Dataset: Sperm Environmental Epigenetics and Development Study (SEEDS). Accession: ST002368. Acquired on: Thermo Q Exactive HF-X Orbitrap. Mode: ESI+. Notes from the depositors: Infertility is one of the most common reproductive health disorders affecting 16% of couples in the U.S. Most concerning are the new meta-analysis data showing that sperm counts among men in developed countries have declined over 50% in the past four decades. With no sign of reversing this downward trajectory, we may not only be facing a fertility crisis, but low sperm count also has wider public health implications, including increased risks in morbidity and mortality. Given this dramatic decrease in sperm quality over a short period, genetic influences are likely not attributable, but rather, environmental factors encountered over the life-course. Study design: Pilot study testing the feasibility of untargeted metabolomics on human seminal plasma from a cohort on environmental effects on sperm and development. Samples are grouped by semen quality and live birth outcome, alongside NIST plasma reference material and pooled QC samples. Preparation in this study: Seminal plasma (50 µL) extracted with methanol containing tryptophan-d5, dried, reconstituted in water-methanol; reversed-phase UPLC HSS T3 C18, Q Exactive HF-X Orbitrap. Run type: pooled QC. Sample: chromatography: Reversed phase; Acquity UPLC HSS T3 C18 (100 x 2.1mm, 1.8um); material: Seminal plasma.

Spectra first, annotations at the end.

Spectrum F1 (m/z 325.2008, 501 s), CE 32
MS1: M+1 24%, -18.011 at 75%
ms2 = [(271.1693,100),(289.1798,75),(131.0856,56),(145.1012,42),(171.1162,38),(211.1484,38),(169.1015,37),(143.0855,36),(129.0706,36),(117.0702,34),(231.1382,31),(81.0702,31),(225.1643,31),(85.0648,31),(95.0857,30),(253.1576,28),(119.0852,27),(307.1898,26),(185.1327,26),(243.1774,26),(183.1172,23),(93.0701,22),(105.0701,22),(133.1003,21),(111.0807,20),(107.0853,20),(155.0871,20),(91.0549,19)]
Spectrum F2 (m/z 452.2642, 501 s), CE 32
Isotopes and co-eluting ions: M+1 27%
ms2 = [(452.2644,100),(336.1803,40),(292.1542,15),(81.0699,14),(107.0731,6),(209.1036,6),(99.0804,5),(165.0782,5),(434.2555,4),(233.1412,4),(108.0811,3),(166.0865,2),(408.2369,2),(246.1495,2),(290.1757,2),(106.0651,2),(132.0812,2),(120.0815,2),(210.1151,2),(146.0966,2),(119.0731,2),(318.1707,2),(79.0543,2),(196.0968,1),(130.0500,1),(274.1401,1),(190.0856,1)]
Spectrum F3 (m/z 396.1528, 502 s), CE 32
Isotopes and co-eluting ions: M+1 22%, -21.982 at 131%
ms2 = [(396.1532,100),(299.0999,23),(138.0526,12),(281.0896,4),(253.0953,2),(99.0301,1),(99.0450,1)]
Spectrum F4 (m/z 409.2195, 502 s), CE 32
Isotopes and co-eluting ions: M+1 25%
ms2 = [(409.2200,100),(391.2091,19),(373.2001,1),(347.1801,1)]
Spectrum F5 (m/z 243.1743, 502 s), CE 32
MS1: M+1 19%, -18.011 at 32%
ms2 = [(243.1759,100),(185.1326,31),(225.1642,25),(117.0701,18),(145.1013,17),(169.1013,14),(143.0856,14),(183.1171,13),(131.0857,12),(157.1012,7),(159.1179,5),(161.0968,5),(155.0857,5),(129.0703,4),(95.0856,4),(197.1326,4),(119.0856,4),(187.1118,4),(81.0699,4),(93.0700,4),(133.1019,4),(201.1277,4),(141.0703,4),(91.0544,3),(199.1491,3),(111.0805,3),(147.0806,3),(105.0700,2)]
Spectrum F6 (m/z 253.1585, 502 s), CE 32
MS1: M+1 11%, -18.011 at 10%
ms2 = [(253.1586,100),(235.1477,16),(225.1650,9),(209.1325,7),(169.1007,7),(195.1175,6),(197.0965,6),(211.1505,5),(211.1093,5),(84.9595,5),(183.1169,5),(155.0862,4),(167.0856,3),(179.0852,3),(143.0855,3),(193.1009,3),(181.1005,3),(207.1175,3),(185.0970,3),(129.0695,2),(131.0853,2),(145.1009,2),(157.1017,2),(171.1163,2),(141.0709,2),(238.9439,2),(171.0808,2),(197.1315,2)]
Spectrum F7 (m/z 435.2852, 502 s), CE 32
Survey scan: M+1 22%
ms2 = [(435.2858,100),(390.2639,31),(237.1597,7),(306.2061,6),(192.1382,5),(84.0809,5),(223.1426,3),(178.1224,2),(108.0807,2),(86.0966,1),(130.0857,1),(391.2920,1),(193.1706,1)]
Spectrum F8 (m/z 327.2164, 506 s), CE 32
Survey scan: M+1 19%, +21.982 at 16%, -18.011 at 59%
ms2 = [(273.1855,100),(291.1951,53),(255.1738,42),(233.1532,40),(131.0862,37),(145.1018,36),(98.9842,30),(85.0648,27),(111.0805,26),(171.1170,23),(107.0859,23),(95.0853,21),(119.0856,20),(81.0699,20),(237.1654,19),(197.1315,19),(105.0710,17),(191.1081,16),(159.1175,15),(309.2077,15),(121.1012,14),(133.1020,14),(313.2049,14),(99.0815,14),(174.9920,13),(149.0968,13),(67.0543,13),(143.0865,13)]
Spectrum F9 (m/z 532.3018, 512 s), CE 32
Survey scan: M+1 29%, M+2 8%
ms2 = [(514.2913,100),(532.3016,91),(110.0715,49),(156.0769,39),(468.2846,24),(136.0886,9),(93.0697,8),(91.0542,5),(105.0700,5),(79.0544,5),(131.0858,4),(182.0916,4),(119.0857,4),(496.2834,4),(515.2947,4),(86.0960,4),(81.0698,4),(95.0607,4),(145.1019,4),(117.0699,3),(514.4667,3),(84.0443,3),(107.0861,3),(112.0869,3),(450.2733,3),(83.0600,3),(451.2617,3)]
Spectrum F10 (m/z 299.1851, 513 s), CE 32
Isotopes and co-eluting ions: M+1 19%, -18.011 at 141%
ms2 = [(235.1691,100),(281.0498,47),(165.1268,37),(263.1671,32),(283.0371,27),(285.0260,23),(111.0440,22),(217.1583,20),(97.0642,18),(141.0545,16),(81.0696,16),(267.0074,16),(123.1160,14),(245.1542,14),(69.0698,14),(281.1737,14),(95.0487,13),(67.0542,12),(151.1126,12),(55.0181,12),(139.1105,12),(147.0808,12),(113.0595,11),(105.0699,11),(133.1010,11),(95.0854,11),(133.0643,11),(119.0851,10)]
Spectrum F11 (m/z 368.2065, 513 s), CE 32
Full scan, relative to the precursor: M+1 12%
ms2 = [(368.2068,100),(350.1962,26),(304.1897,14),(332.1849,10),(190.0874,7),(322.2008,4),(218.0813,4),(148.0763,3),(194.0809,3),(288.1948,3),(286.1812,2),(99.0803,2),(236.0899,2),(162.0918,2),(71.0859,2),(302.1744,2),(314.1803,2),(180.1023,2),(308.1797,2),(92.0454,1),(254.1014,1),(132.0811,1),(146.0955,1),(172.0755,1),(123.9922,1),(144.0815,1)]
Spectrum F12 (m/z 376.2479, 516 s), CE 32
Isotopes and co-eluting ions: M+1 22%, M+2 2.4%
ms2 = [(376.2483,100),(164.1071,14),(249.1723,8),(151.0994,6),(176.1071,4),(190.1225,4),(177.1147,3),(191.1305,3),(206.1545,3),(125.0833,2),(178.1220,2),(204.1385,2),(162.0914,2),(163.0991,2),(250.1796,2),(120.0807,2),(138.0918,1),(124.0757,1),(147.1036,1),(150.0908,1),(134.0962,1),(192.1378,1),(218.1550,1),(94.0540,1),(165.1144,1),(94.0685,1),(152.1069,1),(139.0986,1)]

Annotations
F1 (325.2008): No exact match. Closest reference: 16,16-dimethyl Prostaglandin E2, CCCCC(C)(C)C(O)C=CC1C(O)CC(=O)C1CC=CCCCC(=O)O ([M+H]+ 381.2636), shifted by -56.0626 (-C4H8). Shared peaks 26, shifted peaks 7. That gives C18H28O5 ([M+H]+). The formula is firmer than the structure.
Peak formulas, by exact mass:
  81.0702: C6H9+
  91.0549: C7H7+
  93.0701: C7H9+
  95.0857: C7H11+
  105.0701: C8H9+
  107.0853: C8H11+
  117.0702: C9H9+
  119.0852: C9H11+
  129.0706: C10H9+
  131.0856: C10H11+
  133.1003: C10H13+
  143.0855: C11H11+
  145.1012: C11H13+
  169.1015: C13H13+
  171.1162: C13H15+
  225.1643: C17H21+
  271.1693: C18H23O2+ (3 H2O lost)
  289.1798: C18H25O3+ (2 H2O lost)
  307.1898: C18H27O4+ (H2O lost)
F2 (452.2642): Best ion formula, uncertain: C24H38NO7+.
Peak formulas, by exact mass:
  81.0699: C6H9+
  99.0804: C6H11O+
  106.0651: C7H8N+
  107.0731: C7H9N+•
  108.0811: C7H10N+
  120.0815: C8H10N+
  132.0812: C9H10N+
  146.0966: C10H12N+
  165.0782: C9H11NO2+•
  166.0865: C9H12NO2+
  246.1495: C15H20NO2+
  290.1757: C17H24NO3+
  292.1542: C16H22NO4+
  336.1803: C18H26NO5+
  434.2555: C24H36NO6+ (H2O lost)
  452.2644: C24H38NO7+ precursor
F3 (396.1528): Ion C19H23N3NaO5+, likely [M+Na]+ of C19H23N3O5; structure open.
Candidates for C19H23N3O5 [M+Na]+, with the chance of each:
  O=C1CCC(C(=O)NC(Cc2ccccc2)C(=O)N2CCCC2C(=O)O)N1 48%
  CC(C)CC(C(=O)N1CCCC1C(=O)O)n1c(O)nc2ccccc2c1=O 5%
  something else 47%
Peak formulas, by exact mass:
  138.0526: C5H9NNaO2+
  253.0953: C13H14N2NaO2+
  281.0896: C14H14N2NaO3+
  299.0999: C14H16N2NaO4+ (C5H7NO lost)
  396.1532: C19H23N3NaO5+ precursor
F4 (409.2195): Ion C20H34NaO7+, likely [M+Na]+ of C20H34O7; structure open.
Candidates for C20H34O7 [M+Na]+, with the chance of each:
  Rhodojaponin VI, CC1(O)CC23CC(O)C4(O)C(C(O)C(O)C4(C)C)C(C)(O)C2CCC1C3O 12%
  CC(O)CCCC(O)C=CC1C(O)CC(O)C1CC(=O)CCCCC(=O)O 11%
  Kalmitoxin I, CC1(O)CC23C(O)C1CCC2C(C)(O)C1CC(O)C(C)(C)C1(O)C(O)C3O 5%
  something else 72%
Peak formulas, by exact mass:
  391.2091: C20H32NaO6+ (H2O lost)
  409.2200: C20H34NaO7+ precursor
F5 (243.1743): Ion formula C17H23O+; adduct and structure open.
Peak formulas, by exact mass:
  81.0699: C6H9+
  91.0544: C7H7+
  93.0700: C7H9+
  95.0856: C7H11+
  105.0700: C8H9+
  111.0805: C7H11O+
  117.0701: C9H9+
  119.0856: C9H11+
  129.0703: C10H9+
  131.0857: C10H11+
  133.1019: C10H13+
  141.0703: C11H9+
  143.0856: C11H11+
  145.1013: C11H13+ (C6H10O lost)
  147.0806: C10H11O+ (C7H12 lost)
  155.0857: C12H11+ (C5H12O lost)
  157.1012: C12H13+ (C5H10O lost)
  159.1179: C12H15+ (C5H8O lost)
  161.0968: C11H13O+ (C6H10 lost)
  169.1013: C13H13+ (C4H10O lost)
  183.1171: C14H15+ (C3H8O lost)
  185.1326: C14H17+ (C3H6O lost)
  187.1118: C13H15O+ (C4H8 lost)
  197.1326: C15H17+ (C2H6O lost)
  199.1491: C15H19+ (C2H4O lost)
  201.1277: C14H17O+ (C3H6 lost)
  225.1642: C17H21+ (H2O lost)
  243.1759: C17H23O+ precursor
F6 (253.1585): Ion formula C18H21O+; adduct and structure open. May be an in-source fragment of F1.
Peak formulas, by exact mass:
  129.0695: C10H9+
  131.0853: C10H11+
  141.0709: C11H9+
  143.0855: C11H11+
  145.1009: C11H13+
  155.0862: C12H11+ (C6H10O lost)
  157.1017: C12H13+ (C6H8O lost)
  167.0856: C13H11+ (C5H10O lost)
  169.1007: C13H13+ (C5H8O lost)
  171.0808: C12H11O+ (C6H10 lost)
  171.1163: C13H15+ (C5H6O lost)
  179.0852: C14H11+ (C4H10O lost)
  181.1005: C14H13+ (C4H8O lost)
  183.1169: C14H15+ (C4H6O lost)
  185.0970: C13H13O+ (C5H8 lost)
  193.1009: C15H13+ (C3H8O lost)
  195.1175: C15H15+ (C3H6O lost)
  197.0965: C14H13O+ (C4H8 lost)
  207.1175: C16H15+ (C2H6O lost)
  209.1325: C16H17+ (C2H4O lost)
  235.1477: C18H19+ (H2O lost)
  253.1586: C18H21O+ precursor
F7 (435.2852): Best ion formula, uncertain: C24H39N2O5+.
Peak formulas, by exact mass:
  84.0809: C5H10N+
  86.0966: C5H12N+
  108.0807: C7H10N+
  178.1224: C11H16NO+
  192.1382: C12H18NO+
  237.1597: C13H21N2O2+
  306.2061: C18H28NO3+
  390.2639: C23H36NO4+ (CH3NO lost)
  435.2858: C24H39N2O5+ precursor
F8 (327.2164): Ion formula C18H31O5+; adduct and structure open.
Peak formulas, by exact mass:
  67.0543: C5H7+
  81.0699: C6H9+
  85.0648: C5H9O+
  95.0853: C7H11+
  99.0815: C6H11O+
  107.0859: C8H11+
  111.0805: C7H11O+
  119.0856: C9H11+
  121.1012: C9H13+
  131.0862: C10H11+
  133.1020: C10H13+
  143.0865: C11H11+
  145.1018: C11H13+
  149.0968: C10H13O+
  159.1175: C12H15+
  171.1170: C13H15+
  233.1532: C15H21O2+ (C3H10O3 lost)
  255.1738: C18H23O+ (H8O4 lost)
  273.1855: C18H25O2+ (3 H2O lost)
  291.1951: C18H27O3+ (2 H2O lost)
F9 (532.3018): Ion C28H42N3O7+, likely [M+H]+ of C28H41N3O7; structure open.
Candidates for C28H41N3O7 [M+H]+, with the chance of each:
  CCC=CCC(O)C=CC1OC(C(O)CC=CCC=CCCC(=O)NC(Cc2cnc[nH]2)C(=O)O)CC1O (in silico) 13%
  something else 87%
Peak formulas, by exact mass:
  79.0544: C6H7+
  91.0542: C7H7+
  93.0697: C7H9+
  105.0700: C8H9+
  110.0715: C5H8N3+
  119.0857: C9H11+
  131.0858: C10H11+
  156.0769: C6H10N3O2+
  182.0916: C8H12N3O2+
  468.2846: C27H38N3O4+ (CH2O2 + H2O lost)
  514.2913: C28H40N3O6+ (H2O lost)
  532.3016: C28H42N3O7+ precursor
F10 (299.1851): Ion formula C16H27O5+; adduct and structure open.
Peak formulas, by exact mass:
  55.0181: C3H3O+
  67.0542: C5H7+
  69.0698: C5H9+
  81.0696: C6H9+
  95.0487: C6H7O+
  95.0854: C7H11+
  97.0642: C6H9O+
  105.0699: C8H9+
  111.0440: C6H7O2+
  113.0595: C6H9O2+
  119.0851: C9H11+
  123.1160: C9H15+
  133.0643: C9H9O+
  133.1010: C10H13+
  141.0545: C7H9O3+
  147.0808: C10H11O+
  151.1126: C10H15O+
  165.1268: C11H17O+
  217.1583: C15H21O+ (CH6O4 lost)
  235.1691: C15H23O2+ (CH2O2 + H2O lost)
  245.1542: C16H21O2+ (3 H2O lost)
F11 (368.2065): Ion formula C19H30NO6+; adduct and structure open.
Peak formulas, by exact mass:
  71.0859: C5H11+
  99.0803: C6H11O+
  132.0811: C9H10N+
  144.0815: C10H10N+
  148.0763: C9H10NO+
  162.0918: C10H12NO+
  172.0755: C11H10NO+
  180.1023: C10H14NO2+
  190.0874: C11H12NO2+
  194.0809: C10H12NO3+
  286.1812: C18H24NO2+ (CH6O4 lost)
  302.1744: C18H24NO3+ (CH6O3 lost)
  322.2008: C18H28NO4+ (CH2O2 lost)
  332.1849: C19H26NO4+ (2 H2O lost)
  350.1962: C19H28NO5+ (H2O lost)
  368.2068: C19H30NO6+ precursor
F12 (376.2479): Ion formula C22H34NO4+; adduct and structure open.
Peak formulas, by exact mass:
  120.0807: C8H10N+
  124.0757: C7H10NO+
  134.0962: C9H12N+
  138.0918: C8H12NO+
  150.0908: C9H12NO+
  151.0994: C9H13NO+•
  152.1069: C9H14NO+
  162.0914: C10H12NO+
  163.0991: C10H13NO+•
  164.1071: C10H14NO+
  176.1071: C11H14NO+
  178.1220: C11H16NO+
  190.1225: C12H16NO+
  191.1305: C12H17NO+•
  192.1378: C12H18NO+
  204.1385: C13H18NO+
  206.1545: C13H20NO+
  218.1550: C14H20NO+
  249.1723: C15H23NO2+•
  250.1796: C15H24NO2+
  376.2483: C22H34NO4+ precursor
